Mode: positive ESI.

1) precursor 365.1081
85.0295 : 453 (C4H5O2+)
97.0278 : 311 (C5H5O2+)
99.0447 : 150 (C5H7O2+)
105.0200 : 338
109.0294 : 301 (C6H5O2+)
127.0395 : 854 (C6H7O3+)
145.0500 : 977 (C6H9O4+)
159.0299 : 191 (C6H7O5+)
169.1250 : 158
213.0405 : 432 (C9H9O6+)
231.0499 : 999 (C9H11O7+)
249.0607 : 269 (C9H13O8+)
347.0995 : 417 (C14H19O10+)
365.1087 : 793 (precursor)
Call: Ion formula C14H21O11+; adduct and structure open. (p = 0.98). Retention 85 s.

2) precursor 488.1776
128.0701 : 93 (C6H10NO2+)
177.0567 : 181
178.0495 : 80 (C9H8NO3+)
236.0922 : 999 (C12H14NO4+)
237.0968 : 119
259.0987 : 80
272.0905 : 84
290.1020 : 480 (C15H16NO5+)
308.1110 : 763
309.1134 : 122
452.1611 : 90
470.1648 : 94
486.1568 : 249
486.2289 : 78
Call: Ion formula C21H30NO12+; adduct and structure open. (p = 0.91). Retention 91 s.

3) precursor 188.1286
109.0998 : 47
111.0783 : 253
125.0972 : 214 (C8H13O+)
134.0074 : 50
144.0234 : 44
145.0866 : 70 (C7H13O3+)
147.0178 : 58
153.0919 : 282 (C9H13O2+)
157.9987 : 48
169.1252 : 81
170.1139 : 91
171.1014 : 999 (C9H15O3+)
172.1022 : 167
181.9464 : 48
Call: Ion formula C9H18NO3+; adduct and structure open. (p = 1.00). Retention 120 s.

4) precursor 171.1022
83.0864 : 100 (C6H11+)
93.0718 : 64
111.0807 : 999 (C7H11O+)
112.0837 : 66
120.0238 : 73
125.0966 : 913 (C8H13O+)
126.1024 : 181
130.0070 : 66
150.0138 : 98
153.0923 : 678 (C9H13O2+)
154.0927 : 64
154.1338 : 98
162.0016 : 81
171.0991 : 313
Call: Ion formula C9H15O3+; adduct and structure open. This ion alone may not settle the call. (p = 0.97). Retention 123 s.

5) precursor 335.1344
85.0655 : 183 (C5H9O+)
105.0184 : 126 (C3H5O4+)
111.0797 : 170
147.0279 : 141
147.0775 : 100
151.0743 : 150
153.0903 : 274
165.0921 : 202 (C10H13O2+)
177.0907 : 428 (C11H13O2+)
195.1014 : 999 (C11H15O3+)
196.1034 : 156
281.1043 : 140
299.1107 : 312
317.1246 : 198 (C14H21O8+)
Call: Ion formula C14H23O9+; adduct and structure open. This ion alone may not settle the call. (p = 0.97). Retention 124 s.

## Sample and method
Species: Citrus sinensis
MS platform: maXis 4G
Preparation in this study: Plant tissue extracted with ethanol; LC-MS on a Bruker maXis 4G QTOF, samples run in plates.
Hlb disease rating: 4
Material: Budwood
Strain: Temple
Genotype: rootstock: Cleopatra Mandarin
Data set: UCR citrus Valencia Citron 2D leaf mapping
